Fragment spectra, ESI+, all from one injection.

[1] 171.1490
55.0545(5) = C4H7+;69.0698(5) = C5H9+;72.0443(34) = C3H6NO+ (C6H13N lost);83.0854(11) = C6H11+ (C3H8N2O lost);84.0443(16) = C4H6NO+ (C5H13N lost);89.0708(66) = C3H9N2O+ (C6H10 lost);97.0075(6);100.1119(4) = C6H14N+ (C3H5NO lost);120.0233(5);130.0078(6);130.0497(26);148.0182(13);148.9767(13);171.1492(100) = C9H19N2O+ (precursor).
C9H19N2O+; most likely C9H18N2O as [M+H]+. No structure assigned. Elutes at 5.2 min.
Structure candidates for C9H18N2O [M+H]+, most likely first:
- 3-Cyclohexyl-1,1-dimethylurea, CN(C)C(=O)NC1CCCCC1 (0.14)
- other (0.86)

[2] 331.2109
55.0545(11) = C4H7+;69.0698(9) = C5H9+;83.0854(41) = C6H11+;97.1011(36) = C7H13+;107.0853(13) = C8H11+;111.0803(22) = C7H11O+;125.0959(65) = C8H13O+;139.1117(11) = C9H15O+;143.1067(14) = C8H15O2+;149.0595(35) = C9H9O2+;157.0856(11) = C8H13O3+;171.1015(10) = C9H15O3+;175.0963(63) = C8H15O4+;189.1119(100) = C9H17O4+.
C17H31O6+; most likely C17H30O6 as [M+H]+. No structure assigned. Elutes at 5.3 min.

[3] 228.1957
55.0545(17) = C4H7+;67.0543(34) = C5H7+;69.0699(25) = C5H9+;81.0698(49) = C6H9+;83.0854(47) = C6H11+;93.0698(16) = C7H9+;95.0854(100) = C7H11+;97.1011(33) = C7H13+;100.1120(29) = C6H14N+;109.1011(84) = C8H13+;119.0854(16) = C9H11+;133.1011(24);175.1480(64) = C13H19+ (2 H2O + NH3 lost);193.1586(34) = C13H21O+ (H2O + NH3 lost).
Composition C13H26NO2+; not identified further. Elutes at 5.3 min.

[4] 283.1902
67.0543(53) = C5H7+;69.0699(47) = C5H9+;81.0698(32) = C6H9+;89.0596(70);93.0698(30) = C7H9+;95.0854(50) = C7H11+;97.0648(27) = C6H9O+;107.0854(27) = C8H11+;109.1011(27) = C8H13+;113.0596(82) = C6H9O2+;133.0858(35);135.1167(81) = C10H15+;153.1272(100) = C10H17O+;171.1376(38) = C10H19O2+.
Composition C16H27O4+; not identified further. Elutes at 5.3 min.

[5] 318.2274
67.0543(49) = C5H7+;69.0698(25) = C5H9+;81.0698(27) = C6H9+;85.0647(26) = C5H9O+;91.0541(24) = C7H7+;95.0854(38) = C7H11+;113.0596(63) = C6H9O2+;131.0703(25) = C6H11O3+;135.1167(53) = C10H15+;153.1272(100) = C10H17O+;171.1377(93) = C10H19O2+;183.1742(50) = C12H23O+;237.1843(24) = C15H25O2+ (CH7NO3 lost);283.1901(66) = C16H27O4+ (H2O + NH3 lost).
Composition C16H32NO5+; not identified further. Elutes at 5.3 min.

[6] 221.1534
81.0699(20) = C6H9+;93.0698(21) = C7H9+;95.0855(13) = C7H11+;105.0697(19) = C8H9+;107.0855(36) = C8H11+;119.0854(22) = C9H11+;133.1009(15);159.1166(16) = C12H15+ (C2H6O2 lost);161.0960(18) = C11H13O+ (C3H8O lost);161.1323(92) = C12H17+ (C2H4O2 lost);175.1478(15) = C13H19+ (CH2O2 lost);185.1324(33) = C14H17+ (2 H2O lost);203.1429(44) = C14H19O+ (H2O lost);221.1534(100) = C14H21O2+ (precursor).
Composition C14H21O2+; not identified further. Elutes at 5.4 min.

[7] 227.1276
81.0698(15) = C6H9+;83.0854(14) = C6H11+;93.0698(12) = C7H9+;95.0854(29) = C7H11+;97.1011(16) = C7H13+;100.1120(28);107.0854(13) = C8H11+;109.1011(21) = C8H13+;125.0959(15) = C8H13O+;135.1167(30) = C10H15+ (C2H4O4 lost);145.1009(15) = C11H13+ (CH6O4 lost);163.1115(53) = C11H15O+ (CH2O2 + H2O lost);181.1220(13) = C11H17O2+ (CH2O2 lost);227.1273(100) = C12H19O4+ (precursor).
Composition C12H19O4+; not identified further. Elutes at 5.5 min.

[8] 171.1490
55.0545(4) = C4H7+;69.0698(4) = C5H9+;72.0443(30) = C3H6NO+ (C6H13N lost);83.0854(10) = C6H11+ (C3H8N2O lost);84.0443(15) = C4H6NO+ (C5H13N lost);89.0708(59) = C3H9N2O+ (C6H10 lost);97.0076(3);107.0854(4) = C8H11+ (CH8N2O lost);120.0234(3);130.0498(27);148.0183(8);148.9767(9);153.0912(3);171.1490(100) = C9H19N2O+ (precursor).
C9H19N2O+; most likely C9H18N2O as [M+H]+. No structure assigned. Elutes at 5.6 min.
Structure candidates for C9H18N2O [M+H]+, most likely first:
- 3-Cyclohexyl-1,1-dimethylurea, CN(C)C(=O)NC1CCCCC1 (0.14)
- other (0.86)

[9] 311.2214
67.0543(66) = C5H7+;69.0699(24) = C5H9+;81.0698(47) = C6H9+;83.0854(37) = C6H11+;85.0647(26) = C5H9O+;95.0854(89) = C7H11+;97.1012(24) = C7H13+;107.0854(28) = C8H11+;109.1011(31) = C8H13+;113.0595(57) = C6H9O2+;163.1478(36) = C12H19+;181.1585(27);275.2007(26) = C18H27O2+ (2 H2O lost);293.2107(100) = C18H29O3+ (H2O lost).
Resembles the [M+H]+ spectrum of FA 18:2;O (m/z 297.2424); the precursor differs by +O -H2. Likely C18H30O4, observed as [M+H]+. The link is tentative. Elutes at 6.0 min.

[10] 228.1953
57.0701(48) = C4H9+;67.0542(29) = C5H7+;69.0699(29) = C5H9+;71.0855(34) = C5H11+;81.0698(44) = C6H9+;83.0854(47) = C6H11+;95.0854(100) = C7H11+;97.1012(37) = C7H13+;100.1119(32) = C6H14N+;105.0334(48);109.1011(78) = C8H13+;151.0387(50);175.1478(60) = C13H19+ (2 H2O + NH3 lost);193.1584(29) = C13H21O+ (H2O + NH3 lost).
Composition C13H26NO2+; not identified further. Elutes at 6.1 min.

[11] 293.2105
57.0701(3) = C4H9+;71.0855(7) = C5H11+;81.0698(6) = C6H9+;89.0596(13);95.0491(4) = C6H7O+;95.0853(6) = C7H11+;109.1011(3) = C8H13+;121.1007(4) = C9H13+;133.0856(4);151.0962(9);151.1114(6) = C10H15O+;275.2003(11) = C18H27O2+ (H2O lost);277.2374(5);293.2105(100) = C18H29O3+ (precursor).
Composition C18H29O3+; not identified further. Elutes at 6.1 min.

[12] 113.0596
53.0026(2);67.0543(2);68.0495(5);69.0335(63) = C4H5O+ (C2H4O lost);69.0699(4) = C5H9+ (CO2 lost);70.0288(3);70.0368(2);70.0652(3);79.0541(6);86.0600(2);95.0489(2);96.0442(2);96.0807(6);113.0596(100) = C6H9O2+ (precursor).
Composition C6H9O2+; not identified further. Elutes at 6.2 min.
Structure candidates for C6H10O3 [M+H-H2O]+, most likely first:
- (Hydroxyethyl)methacrylate, C=C(C)C(=O)OCCO (0.39)
- other (0.61)

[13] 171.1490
55.0544(3) = C4H7+;69.0698(2);72.0443(32) = C3H6NO+ (C6H13N lost);83.0854(8) = C6H11+ (C3H8N2O lost);84.0443(18) = C4H6NO+ (C5H13N lost);89.0708(60) = C3H9N2O+ (C6H10 lost);107.0855(3) = C8H11+ (CH8N2O lost);125.0960(3) = C8H13O+ (CH6N2 lost);130.0498(28);130.0858(2);148.0182(4);148.9768(7);153.0907(3);171.1489(100) = C9H19N2O+ (precursor).
C9H19N2O+; most likely C9H18N2O as [M+H]+. No structure assigned. Elutes at 6.2 min.
Structure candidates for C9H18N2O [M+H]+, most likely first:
- 3-Cyclohexyl-1,1-dimethylurea, CN(C)C(=O)NC1CCCCC1 (0.14)
- other (0.86)

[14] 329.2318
55.0545(17) = C4H7+;67.0543(18) = C5H7+;81.0698(22) = C6H9+;83.0490(14) = C5H7O+;83.0854(19) = C6H11+;95.0854(46) = C7H11+;101.0596(72) = C5H9O2+;109.1011(36) = C8H13+;111.0439(86) = C6H7O2+;129.0544(100) = C6H9O3+;147.0650(60) = C6H11O4+;268.2630(10);293.2105(10) = C18H29O3+ (2 H2O lost);311.2224(12) = C18H31O4+ (H2O lost).
Composition C18H33O5+; not identified further. Elutes at 6.2 min.

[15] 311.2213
55.0545(12) = C4H7+;67.0542(15) = C5H7+;81.0698(16) = C6H9+;83.0490(11) = C5H7O+;83.0854(10) = C6H11+;95.0854(30) = C7H11+;101.0596(43) = C5H9O2+;109.1011(20) = C8H13+;111.0439(54) = C6H7O2+;129.0544(51) = C6H9O3+;147.0649(23) = C6H11O4+;275.2004(10) = C18H27O2+ (2 H2O lost);293.2106(100) = C18H29O3+ (H2O lost);294.2141(10).
Composition C18H31O4+; not identified further. Elutes at 6.2 min.

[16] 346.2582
55.0545(16) = C4H7+;67.0542(11) = C5H7+;81.0698(21) = C6H9+;83.0854(21) = C6H11+;95.0854(48) = C7H11+;101.0597(69) = C5H9O2+;109.1011(40) = C8H13+;111.0439(89) = C6H7O2+;123.1165(11) = C9H15+;129.0545(100) = C6H9O3+;147.0650(60) = C6H11O4+;211.2054(65) = C14H27O+;293.2108(14) = C18H29O3+ (2 H2O + NH3 lost);311.2210(42) = C18H31O4+ (H2O + NH3 lost).
Composition C18H36NO5+; not identified further. Elutes at 6.2 min.

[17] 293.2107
71.0855(3) = C5H11+;81.0698(5) = C6H9+;93.0698(3) = C7H9+;95.0490(4) = C6H7O+;95.0854(5) = C7H11+;99.0804(3) = C6H11O+;109.1010(3) = C8H13+;111.0439(3) = C6H7O2+;121.1010(3) = C9H13+;141.1022(3);151.1116(17) = C10H15O+;177.1273(2) = C12H17O+;275.1989(4);293.2107(100) = C18H29O3+ (precursor).
Composition C18H29O3+; not identified further. Elutes at 6.3 min.

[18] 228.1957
57.0701(19) = C4H9+;67.0543(30) = C5H7+;69.0698(20) = C5H9+;81.0698(38) = C6H9+;83.0854(41) = C6H11+;93.0699(16) = C7H9+;95.0854(100) = C7H11+;97.1011(31) = C7H13+;100.1120(35) = C6H14N+;109.1011(75) = C8H13+;119.0854(18) = C9H11+;133.1011(25);175.1480(65) = C13H19+ (2 H2O + NH3 lost);193.1586(38) = C13H21O+ (H2O + NH3 lost).
Composition C13H26NO2+; not identified further. Elutes at 6.3 min.

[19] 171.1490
55.0545(4) = C4H7+;69.0699(2);72.0444(42) = C3H6NO+ (C6H13N lost);83.0855(11) = C6H11+ (C3H8N2O lost);84.0443(21) = C4H6NO+ (C5H13N lost);89.0709(69) = C3H9N2O+ (C6H10 lost);100.1121(2);107.0853(2);125.0961(3);130.0499(36);148.0183(3);148.9768(7);153.0909(3);171.1491(100) = C9H19N2O+ (precursor).
C9H19N2O+; most likely C9H18N2O as [M+H]+. No structure assigned. Elutes at 6.5 min.
Structure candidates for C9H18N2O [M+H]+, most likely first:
- 3-Cyclohexyl-1,1-dimethylurea, CN(C)C(=O)NC1CCCCC1 (0.14)
- other (0.86)

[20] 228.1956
55.0545(20) = C4H7+;67.0543(30) = C5H7+;69.0699(26) = C5H9+;81.0698(42) = C6H9+;83.0854(46) = C6H11+;95.0854(100) = C7H11+;97.1011(30) = C7H13+;100.1119(32) = C6H14N+;109.1011(79) = C8H13+;119.0854(17) = C9H11+;133.1010(24);163.9646(18);175.1480(66) = C13H19+ (2 H2O + NH3 lost);193.1585(34) = C13H21O+ (H2O + NH3 lost).
Composition C13H26NO2+; not identified further. Elutes at 6.5 min.

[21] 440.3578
57.0701(19) = C4H9+;71.0855(23) = C5H11+;73.0648(5) = C4H9O+;85.1011(24) = C6H13+;89.0596(100) = C4H9O2+;130.0862(5);133.0858(51);142.9384(5);177.1120(17);229.2160(9) = C14H29O2+;283.1748(16) = C12H27O7+;399.1783(43);400.1813(6);423.3312(26) = C22H47O7+ (NH3 lost).
C22H50NO7+; most likely C22H46O7 as [M+NH4]+. No structure assigned. Elutes at 6.5 min.
Structure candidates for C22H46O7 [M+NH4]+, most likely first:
- CCCCCCCCCCOCCOCCOCCOCCOCCOCCO (0.45)
- CC(C)CCCCCCCOCCOCCOCCOCCOCCOCCO (0.06)
- other (0.49)

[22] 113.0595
67.0543(2);68.0495(4);69.0335(60) = C4H5O+ (C2H4O lost);69.0700(4) = C5H9+ (CO2 lost);70.0287(2);70.0369(2);70.0651(2);79.0542(5);86.0599(3);95.0491(1);96.0442(2);96.0807(5);97.0649(2);113.0596(100) = C6H9O2+ (precursor).
Composition C6H9O2+; not identified further. Possibly formed in the source. Elutes at 6.8 min.

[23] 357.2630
57.0701(33) = C4H9+;67.0543(100) = C5H7+;69.0699(28) = C5H9+;81.0698(40) = C6H9+;83.0854(38) = C6H11+;85.0647(50) = C5H9O+;95.0854(56) = C7H11+;101.0597(54) = C5H9O2+;109.1011(38) = C8H13+;111.0439(47) = C6H7O2+;113.0596(70) = C6H9O2+;129.0544(49) = C6H9O3+;131.0701(30) = C6H11O3+;191.1793(33) = C14H23+.
Composition C20H37O5+; not identified further. Another ion of the same compound would help confirm this. Elutes at 6.8 min.

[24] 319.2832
57.0701(35) = C4H9+;69.0700(3);71.0855(34) = C5H11+;73.0648(3) = C4H9O+;81.0699(3);85.1011(21) = C6H13+;89.0596(100);95.0850(4);97.1012(4) = C7H13+;107.0703(7) = C4H11O3+;109.1011(3);130.0861(7);133.0858(18);151.0963(28) = C6H15O4+.
Putatively Triethylene Glycol Monododecyl Ether (C18H38O4, [M+H]+): CCCCCCCCCCCCOCCOCCOCCO Branching and double-bond position are not determined by this spectrum. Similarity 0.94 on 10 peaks. Elutes at 6.8 min.

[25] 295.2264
67.0543(26) = C5H7+;69.0699(32) = C5H9+;79.0541(19) = C6H7+;81.0698(46) = C6H9+;83.0854(21) = C6H11+;93.0698(28) = C7H9+;95.0490(20) = C6H7O+;95.0854(36) = C7H11+;107.0854(25) = C8H11+;109.1011(30) = C8H13+;133.1009(21);151.1116(42) = C10H15O+;161.1323(22) = C12H17+;277.2157(100) = C18H29O2+ (H2O lost).
Composition C18H31O3+; not identified further. Elutes at 6.9 min.

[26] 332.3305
58.0653(16) = C3H8N+;91.0540(45) = C7H7+;92.0573(2);240.2681(24) = C16H34N+ (C7H8 lost);241.2715(2);332.3304(100) = C23H42N+ (precursor).
Composition C23H42N+; not identified further. Elutes at 7.0 min.

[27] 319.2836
57.0701(34) = C4H9+;71.0855(28) = C5H11+;85.1011(18) = C6H13+;89.0596(100);90.0629(2);99.1167(2) = C7H15+;107.0702(5) = C4H11O3+;130.0862(4);133.0858(17);151.0963(28) = C6H15O4+.
[M+H]+ of Triethylene Glycol Monododecyl Ether (C18H38O4); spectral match. CCCCCCCCCCCCOCCOCCOCCO Branching and double-bond position are not determined by this spectrum. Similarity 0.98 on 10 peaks. Elutes at 7.3 min.

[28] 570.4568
57.0701(34) = C4H9+;71.0855(35) = C5H11+;73.0648(5) = C4H9O+;85.1011(22) = C6H13+;87.0440(6) = C4H7O2+;89.0596(100) = C4H9O2+;99.1167(5) = C7H15+;117.0908(5) = C6H13O2+;130.0861(6);133.0858(69);177.1120(24);221.1381(5) = C10H21O5+;371.2269(14) = C16H35O9+;553.4307(16) = C29H61O9+ (NH3 lost).
Composition C29H64NO9+; not identified further. Class: Organooxygen compounds. Elutes at 7.4 min.

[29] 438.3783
57.0701(36) = C4H9+;69.0699(5) = C5H9+;71.0855(39) = C5H11+;85.1011(26) = C6H13+;89.0596(100);99.1167(5) = C7H15+;130.0862(7);133.0858(70);151.0964(6) = C6H15O4+;177.1119(15);195.1225(5) = C8H19O5+;239.1485(59) = C10H23O6+;421.3518(38) = C23H49O6+ (NH3 lost);422.3556(6).
C23H52NO6+; most likely C23H48O6 as [M+NH4]+. No structure assigned. Class: Organooxygen compounds. Elutes at 7.5 min.
Structure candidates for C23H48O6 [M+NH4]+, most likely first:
- 2-[2-[2-[2-(2-tridecoxyethoxy)ethoxy]ethoxy]ethoxy]ethanol, CCCCCCCCCCCCCOCCOCCOCCOCCOCCO (0.30)
- other (0.70)

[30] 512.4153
57.0701(26) = C4H9+;71.0855(26) = C5H11+;73.0647(6) = C4H9O+;85.1011(19) = C6H13+;87.0440(6) = C4H7O2+;89.0596(100) = C4H9O2+;117.0908(5) = C6H13O2+;130.0861(6);133.0857(50);177.1119(17);257.2470(7) = C16H33O2+;327.2007(8) = C14H31O8+;471.2354(12);495.3888(17) = C26H55O8+ (NH3 lost).
Composition C26H58NO8+; not identified further. Elutes at 7.5 min.

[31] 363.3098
57.0701(29) = C4H9+;71.0855(28) = C5H11+;73.0647(3) = C4H9O+;85.1011(19) = C6H13+;89.0596(100);97.1011(3) = C7H13+;99.1167(3) = C7H15+;107.0702(7) = C4H11O3+;130.0862(7);133.0858(34);151.0963(11) = C6H15O4+;177.1119(7);195.1226(20) = C8H19O5+;363.3096(8) = C20H43O5+ (precursor).
C20H42O5, seen as [M+H]+. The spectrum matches 3,6,9,12-Tetraoxatetracosan-1-ol, CCCCCCCCCCCCOCCOCCOCCOCCO (MSI level 2). Chain, branch and double-bond positions are not determined. Elutes at 7.5 min.

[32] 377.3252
57.0701(28) = C4H9+;71.0855(26) = C5H11+;73.0284(4);73.0647(3);85.1011(18) = C6H13+;89.0596(100);90.0630(3);107.0702(7) = C4H11O3+;130.0862(7);133.0858(37);151.0963(6) = C6H15O4+;177.1120(7);195.1226(26) = C8H19O5+;377.3247(7) = C21H45O5+ (precursor).
Composition C21H45O5+; not identified further. Elutes at 7.7 min.

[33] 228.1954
55.0545(15) = C4H7+;67.0543(28) = C5H7+;69.0699(20) = C5H9+;81.0698(45) = C6H9+;83.0854(46) = C6H11+;95.0854(100) = C7H11+;97.1011(30) = C7H13+;109.1011(68) = C8H13+;119.0854(16) = C9H11+;133.1011(20);163.9647(12);175.1480(66) = C13H19+ (2 H2O + NH3 lost);193.1586(31) = C13H21O+ (H2O + NH3 lost);228.1958(15) = C13H26NO2+ (precursor).
Composition C13H26NO2+; not identified further. Elutes at 8.3 min.

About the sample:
Source given for the study: built environment
MS platform: Q Exactive
Run details: surface location: building_door_handle; extract: 50% ethanol; setting: research building; method: C18 positive ESI Q Exactive Plus; material: metal surface swab
Study: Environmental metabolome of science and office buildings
